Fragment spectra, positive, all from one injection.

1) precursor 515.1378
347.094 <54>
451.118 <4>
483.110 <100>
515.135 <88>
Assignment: Ion C20H28NaO14+, likely [M+Na]+ of C20H28O14; structure open. This ion alone may not settle the call. (p = 0.92). Observed at 3.8 min.
Assigned peaks: 347.094: C12H20NaO10+ loss of C8H8O4; 483.110: C19H24NaO13+ loss of CH4O; 515.135: precursor

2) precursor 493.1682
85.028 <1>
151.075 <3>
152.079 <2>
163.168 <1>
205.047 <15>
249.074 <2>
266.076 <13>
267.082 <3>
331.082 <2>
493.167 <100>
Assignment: Ion C22H30NaO11+, likely [M+Na]+ of C22H30O11; structure open. (p = 0.96). Observed at 3.8 min.
Assigned peaks: 85.028: C4H5O2+; 151.075: C9H11O2+; 205.047: C9H10NaO4+; 249.074: C11H14NaO5+; 266.076: C11H15NaO6+•; 493.167: precursor
Structure candidates for C22H30O11 [M+Na]+, most likely first: COc1cc(C(O)C(CO)Oc2c(OC)cc(C(O)C(O)CO)cc2OC)cc(OC)c1O (in silico): 0.18; something else: 0.82

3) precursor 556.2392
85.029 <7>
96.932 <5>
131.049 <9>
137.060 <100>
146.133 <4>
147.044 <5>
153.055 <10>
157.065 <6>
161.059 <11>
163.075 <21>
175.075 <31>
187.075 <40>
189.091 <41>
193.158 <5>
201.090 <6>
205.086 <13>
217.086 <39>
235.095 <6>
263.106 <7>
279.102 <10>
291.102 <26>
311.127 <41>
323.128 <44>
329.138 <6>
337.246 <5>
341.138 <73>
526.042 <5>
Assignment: [M+NH4]+ of C26H34O12; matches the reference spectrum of COc1cc(C(O)C2COC(c3ccc(OC4OC(CO)C(O)C(O)C4O)c(OC)c3)C2CO)ccc1O. The isomer olivil 4-O-glucopyranoside (COc1cc(CC2(O)COC(c3ccc(OC4OC(CO)C(O)C(O)C4O)c(OC)c3)C2CO)ccc1O) fits about as well. Class: Lignan glycosides. Observed at 3.8 min.
Assigned peaks: 137.060: C8H9O2+; 153.055: C8H9O3+; 157.065: C11H9O+; 163.075: C10H11O2+; 175.075: C11H11O2+; 187.075: C12H11O2+; 189.091: C12H13O2+; 205.086: C12H13O3+; 217.086: C13H13O3+; 279.102: C18H15O3+; 291.102: C19H15O3+

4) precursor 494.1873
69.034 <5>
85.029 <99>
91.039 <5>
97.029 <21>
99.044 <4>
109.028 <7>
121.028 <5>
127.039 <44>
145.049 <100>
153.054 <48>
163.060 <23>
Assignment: Ion C20H32NO13+, likely [M+NH4]+ of C20H28O13; structure open. (p = 1.00). Observed at 3.7 min.
Assigned peaks: 69.034: C4H5O+; 85.029: C4H5O2+; 91.039: C3H7O3+; 97.029: C5H5O2+; 109.028: C6H5O2+; 121.028: C7H5O2+; 127.039: C6H7O3+; 145.049: C6H9O4+; 153.054: C8H9O3+; 163.060: C6H11O5+
Structure candidates for C20H28O13 [M+NH4]+, most likely first: COC(=O)c1ccc(OC2OC(CO)C(O)C(O)C2OC2OC(CO)C(O)C(O)C2O)cc1: 0.09; COC(=O)c1ccc(OC2OC(CO)C(OC3OC(CO)C(O)C(O)C3O)C(O)C2O)cc1: 0.07; COC(=O)c1ccccc1OC1OC(COC2OC(CO)C(O)C(O)C2O)C(O)C(O)C1O (in silico): 0.07; COC(=O)c1ccccc1OC1OC(CO)C(O)C(O)C1OC1OC(CO)C(O)C(O)C1O: 0.04; COC(=O)c1ccccc1OC1OC(CO)C(OC2OC(CO)C(O)C(O)C2O)C(O)C1O: 0.03; something else: 0.70

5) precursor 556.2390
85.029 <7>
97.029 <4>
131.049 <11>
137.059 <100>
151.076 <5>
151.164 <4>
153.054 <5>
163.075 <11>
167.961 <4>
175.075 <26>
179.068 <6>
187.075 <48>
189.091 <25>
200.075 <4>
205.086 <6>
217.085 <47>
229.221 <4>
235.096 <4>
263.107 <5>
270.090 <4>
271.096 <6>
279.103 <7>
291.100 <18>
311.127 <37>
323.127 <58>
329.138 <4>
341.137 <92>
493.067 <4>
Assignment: [M+NH4]+ of C26H34O12: COc1cc(C(O)C2COC(c3ccc(OC4OC(CO)C(O)C(O)C4O)c(OC)c3)C2CO)ccc1O, or an isomer much like it. Likely class: Lignan glycosides. (p = 0.94). Observed at 3.8 min.
Assigned peaks: 85.029: C4H5O2+; 97.029: C5H5O2+; 131.049: C9H7O+; 137.059: C8H9O2+; 151.076: C9H11O2+; 153.054: C8H9O3+; 163.075: C10H11O2+; 175.075: C11H11O2+; 187.075: C12H11O2+; 189.091: C12H13O2+; 205.086: C12H13O3+; 217.085: C13H13O3+; 235.096: C13H15O4+; 263.107: C18H15O2+; 271.096: C16H15O4+; 279.103: C18H15O3+; 329.138: C19H21O5+
Structure candidates for C26H34O12 [M+NH4]+, most likely first: olivil 4-O-glucopyranoside, COc1cc(CC2(O)COC(c3ccc(OC4OC(CO)C(O)C(O)C4O)c(OC)c3)C2CO)ccc1O: 0.08; COc1cc(C(O)C2COC(c3ccc(OC4OC(CO)C(O)C(O)C4O)c(OC)c3)C2CO)ccc1O: 0.08; Olivil 4'-O-glucoside, COc1cc(C2OCC(O)(Cc3ccc(OC4OC(CO)C(O)C(O)C4O)c(OC)c3)C2CO)ccc1O: 0.06; COc1cc2c(cc1O)CC(O)(CO)C(CO)C2c1ccc(OC2OC(CO)C(O)C(O)C2O)c(OC)c1: 0.05; Tanegoside (Not validated), COc1cc(C2OCC(C(OC3OC(CO)C(O)C(O)C3O)c3ccc(O)c(OC)c3)C2CO)ccc1O: 0.04; something else: 0.69

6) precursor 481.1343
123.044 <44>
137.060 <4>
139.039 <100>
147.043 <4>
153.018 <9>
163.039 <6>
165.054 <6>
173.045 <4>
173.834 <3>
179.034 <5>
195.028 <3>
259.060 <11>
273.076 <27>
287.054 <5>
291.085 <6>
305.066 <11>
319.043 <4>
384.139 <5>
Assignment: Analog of Catechin 3-O-glucose (OCC1OC(OC2Cc3c(O)cc(O)cc3OC2c2ccc(O)c(O)c2)C(O)C(O)C1O); mass difference +27.9949, +CO. That gives C22H24O12 ([M+H]+). The link is tentative. Observed at 3.8 min.
Assigned peaks: 123.044: C7H7O2+; 137.060: C8H9O2+; 139.039: C7H7O3+; 163.039: C9H7O3+; 165.054: C9H9O3+; 173.045: C7H9O5+; 179.034: C9H7O4+; 273.076: C15H13O5+; 291.085: C15H15O6+ loss of C7H10O6

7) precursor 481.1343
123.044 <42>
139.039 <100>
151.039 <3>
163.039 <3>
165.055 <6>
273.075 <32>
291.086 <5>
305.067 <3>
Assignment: Level 3: related to the [M+H]+ ion of Catechin 3-O-glucose, OCC1OC(OC2Cc3c(O)cc(O)cc3OC2c2ccc(O)c(O)c2)C(O)C(O)C1O, with +CO (+27.9949 Da). That gives C22H24O12 ([M+H]+). The link is tentative. Observed at 3.7 min.
Assigned peaks: 123.044: C7H7O2+; 139.039: C7H7O3+; 151.039: C8H7O3+; 163.039: C9H7O3+; 165.055: C9H9O3+; 273.075: C15H13O5+; 291.086: C15H15O6+ loss of C7H10O6

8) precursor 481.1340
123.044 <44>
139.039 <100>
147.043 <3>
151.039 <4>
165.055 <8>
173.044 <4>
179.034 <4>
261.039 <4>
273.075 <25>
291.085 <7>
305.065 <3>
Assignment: Level 3: related to the [M+H]+ ion of Catechin 3-O-glucose, OCC1OC(OC2Cc3c(O)cc(O)cc3OC2c2ccc(O)c(O)c2)C(O)C(O)C1O, with +CO (+27.9949 Da). Likely C22H24O12, observed as [M+H]+. The formula is firmer than the structure. Observed at 3.7 min.
Assigned peaks: 123.044: C7H7O2+; 139.039: C7H7O3+; 147.043: C9H7O2+; 151.039: C8H7O3+; 165.055: C9H9O3+; 173.044: C7H9O5+; 179.034: C9H7O4+; 273.075: C15H13O5+; 291.085: C15H15O6+ loss of C7H10O6

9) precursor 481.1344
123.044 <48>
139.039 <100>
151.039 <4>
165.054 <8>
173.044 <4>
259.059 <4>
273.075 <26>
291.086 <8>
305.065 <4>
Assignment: Level 3: related to the [M+H]+ ion of Catechin 3-O-glucose, OCC1OC(OC2Cc3c(O)cc(O)cc3OC2c2ccc(O)c(O)c2)C(O)C(O)C1O, with +CO (+27.9949 Da). Ion C22H25O12+, neutral C22H24O12. Treat the relationship as a lead only. Observed at 3.7 min.
Assigned peaks: 123.044: C7H7O2+; 139.039: C7H7O3+; 151.039: C8H7O3+; 165.054: C9H9O3+; 173.044: C7H9O5+; 273.075: C15H13O5+; 291.086: C15H15O6+ loss of C7H10O6

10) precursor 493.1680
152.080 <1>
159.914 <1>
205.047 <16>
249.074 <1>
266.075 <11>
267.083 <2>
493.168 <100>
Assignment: Ion C22H30NaO11+, likely [M+Na]+ of C22H30O11; structure open. (p = 0.98). Observed at 3.8 min.
Assigned peaks: 205.047: C9H10NaO4+; 249.074: C11H14NaO5+; 266.075: C11H15NaO6+•; 493.168: precursor
Structure candidates for C22H30O11 [M+Na]+, most likely first: COc1cc(C(O)C(CO)Oc2c(OC)cc(C(O)C(O)CO)cc2OC)cc(OC)c1O (in silico): 0.18; something else: 0.82

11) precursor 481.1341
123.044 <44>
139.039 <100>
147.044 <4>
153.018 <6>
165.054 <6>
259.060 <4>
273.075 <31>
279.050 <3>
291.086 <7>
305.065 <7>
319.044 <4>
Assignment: Ion C22H25O12+, likely [M+H]+ of C22H24O12; structure open. Likely class: Flavonoids. (p = 0.99). Observed at 3.7 min.
Assigned peaks: 123.044: C7H7O2+; 139.039: C7H7O3+; 153.018: C7H5O4+; 165.054: C9H9O3+; 259.060: C14H11O5+; 273.075: C15H13O5+; 291.086: C15H15O6+ loss of C7H10O6; 305.065: C15H13O7+ loss of C7H12O5; 319.044: C15H11O8+ loss of C7H14O4

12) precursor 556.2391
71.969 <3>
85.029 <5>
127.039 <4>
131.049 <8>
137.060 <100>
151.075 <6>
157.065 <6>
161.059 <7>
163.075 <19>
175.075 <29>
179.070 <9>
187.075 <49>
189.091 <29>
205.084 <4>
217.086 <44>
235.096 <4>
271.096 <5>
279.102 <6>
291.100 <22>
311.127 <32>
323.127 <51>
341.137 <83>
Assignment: [M+NH4]+ of C26H34O12: COc1cc(C(O)C2COC(c3ccc(OC4OC(CO)C(O)C(O)C4O)c(OC)c3)C2CO)ccc1O, or an isomer much like it. Likely class: Lignan glycosides. (p = 0.94). Observed at 3.8 min.
Assigned peaks: 85.029: C4H5O2+; 127.039: C6H7O3+; 131.049: C9H7O+; 137.060: C8H9O2+; 151.075: C9H11O2+; 157.065: C11H9O+; 161.059: C10H9O2+; 163.075: C10H11O2+; 175.075: C11H11O2+; 179.070: C10H11O3+; 187.075: C12H11O2+; 189.091: C12H13O2+; 217.086: C13H13O3+; 235.096: C13H15O4+; 271.096: C16H15O4+; 279.102: C18H15O3+
Structure candidates for C26H34O12 [M+NH4]+, most likely first: olivil 4-O-glucopyranoside, COc1cc(CC2(O)COC(c3ccc(OC4OC(CO)C(O)C(O)C4O)c(OC)c3)C2CO)ccc1O: 0.08; COc1cc(C(O)C2COC(c3ccc(OC4OC(CO)C(O)C(O)C4O)c(OC)c3)C2CO)ccc1O: 0.08; Olivil 4'-O-glucoside, COc1cc(C2OCC(O)(Cc3ccc(OC4OC(CO)C(O)C(O)C4O)c(OC)c3)C2CO)ccc1O: 0.06; COc1cc2c(cc1O)CC(O)(CO)C(CO)C2c1ccc(OC2OC(CO)C(O)C(O)C2O)c(OC)c1: 0.05; Tanegoside (Not validated), COc1cc(C2OCC(C(OC3OC(CO)C(O)C(O)C3O)c3ccc(O)c(OC)c3)C2CO)ccc1O: 0.04; something else: 0.69

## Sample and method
Source: Ilex verticillata
Acquired on: Orbitrap Fusion
Study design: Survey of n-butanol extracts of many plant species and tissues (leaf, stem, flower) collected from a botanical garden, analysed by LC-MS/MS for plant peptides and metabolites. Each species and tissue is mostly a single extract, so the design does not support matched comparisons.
Setting: botanical garden, adult live plants
Material: leaf
Project: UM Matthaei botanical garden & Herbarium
